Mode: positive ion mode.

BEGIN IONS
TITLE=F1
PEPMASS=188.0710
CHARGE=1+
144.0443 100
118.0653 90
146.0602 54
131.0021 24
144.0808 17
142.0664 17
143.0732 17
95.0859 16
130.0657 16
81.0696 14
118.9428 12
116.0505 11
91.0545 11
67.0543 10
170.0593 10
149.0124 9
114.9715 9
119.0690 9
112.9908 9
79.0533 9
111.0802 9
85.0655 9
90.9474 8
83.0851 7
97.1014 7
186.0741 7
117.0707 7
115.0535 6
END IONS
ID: Composition C11H10NO2+; not identified further. Confidence 1.00. tR 8.5 min.
Peak assignments: 67.0543 C5H7+; 91.0545 C7H7+; 116.0505 C8H6N+; 117.0707 C9H9+; 118.0653 C8H8N+; 130.0657 C9H8N+; 142.0664 C10H8N+; 143.0732 C10H9N+•; 144.0443 C9H6NO+; 144.0808 C10H10N+; 146.0602 C9H8NO+

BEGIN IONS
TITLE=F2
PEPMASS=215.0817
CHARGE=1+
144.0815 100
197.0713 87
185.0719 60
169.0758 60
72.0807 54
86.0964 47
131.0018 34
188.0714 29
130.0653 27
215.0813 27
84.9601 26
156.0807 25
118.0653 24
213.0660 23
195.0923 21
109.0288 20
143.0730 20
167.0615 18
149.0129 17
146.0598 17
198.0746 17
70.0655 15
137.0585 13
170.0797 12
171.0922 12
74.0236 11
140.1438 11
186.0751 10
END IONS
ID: Composition C12H11N2O2+; not identified further. Confidence 0.99. tR 8.7 min.
Peak assignments: 74.0236 C2H4NO2+; 109.0288 C6H5O2+; 118.0653 C8H8N+; 130.0653 C9H8N+; 143.0730 C10H9N+•; 144.0815 C10H10N+; 146.0598 C9H8NO+; 156.0807 C11H10N+; 167.0615 C11H7N2+; 169.0758 C11H9N2+; 171.0922 C11H11N2+; 185.0719 C11H9N2O+; 188.0714 C11H10NO2+; 197.0713 C12H9N2O+; 215.0813 precursor

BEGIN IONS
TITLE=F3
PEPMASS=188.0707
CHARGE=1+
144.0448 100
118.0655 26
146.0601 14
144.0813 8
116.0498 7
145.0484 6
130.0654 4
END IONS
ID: Composition C11H10NO2+; not identified further. Likely class: Indoles and derivatives. Confidence 0.96. tR 9.3 min.
Peak assignments: 116.0498 C8H6N+; 118.0655 C8H8N+; 130.0654 C9H8N+; 144.0448 C9H6NO+; 144.0813 C10H10N+; 146.0601 C9H8NO+

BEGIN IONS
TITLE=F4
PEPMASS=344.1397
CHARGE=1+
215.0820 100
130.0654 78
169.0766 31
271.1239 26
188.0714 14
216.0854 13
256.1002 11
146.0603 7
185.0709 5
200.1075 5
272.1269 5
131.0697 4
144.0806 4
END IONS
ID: C21H18N3O2+; most likely C21H17N3O2 as [M+H]+. No structure assigned. Likely class: Harmala alkaloids. Confidence 0.92. tR 8.8 min.
Peak assignments: 130.0654 C9H8N+; 144.0806 C10H10N+; 146.0603 C9H8NO+; 169.0766 C11H9N2+; 185.0709 C11H9N2O+; 188.0714 C11H10NO2+; 200.1075 C13H14NO+; 215.0820 C12H11N2O2+; 256.1002 C18H12N2+•; 271.1239 C19H15N2+
Candidates for C21H17N3O2 [M+H]+, with the chance of each: O=C(O)C1Cc2c([nH]c3ccccc23)C(c2ccnc3ccccc23)N1: 0.30; O=C(O)C1Cc2c([nH]c3ccccc23)C(c2ccc3ccccc3n2)N1: 0.12; O=C(O)C1Cc2c([nH]c3ccccc23)C(c2cccc3cccnc23)N1: 0.08; not listed: 0.50

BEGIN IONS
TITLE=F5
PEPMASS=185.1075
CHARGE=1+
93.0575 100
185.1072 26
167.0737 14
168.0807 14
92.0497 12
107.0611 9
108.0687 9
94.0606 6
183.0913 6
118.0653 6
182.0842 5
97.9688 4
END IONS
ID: Composition C12H13N2+; not identified further. Confidence 0.99. tR 9.0 min.
Peak assignments: 92.0497 C6H6N+; 93.0575 C6H7N+•; 107.0611 C6H7N2+; 118.0653 C8H8N+; 167.0737 C12H9N+•; 168.0807 C12H10N+; 185.1072 precursor

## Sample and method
Instrument: maXis
Preparation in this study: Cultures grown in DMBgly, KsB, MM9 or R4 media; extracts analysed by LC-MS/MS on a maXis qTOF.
Sample: run type: medium control; medium: DMBgly
Title: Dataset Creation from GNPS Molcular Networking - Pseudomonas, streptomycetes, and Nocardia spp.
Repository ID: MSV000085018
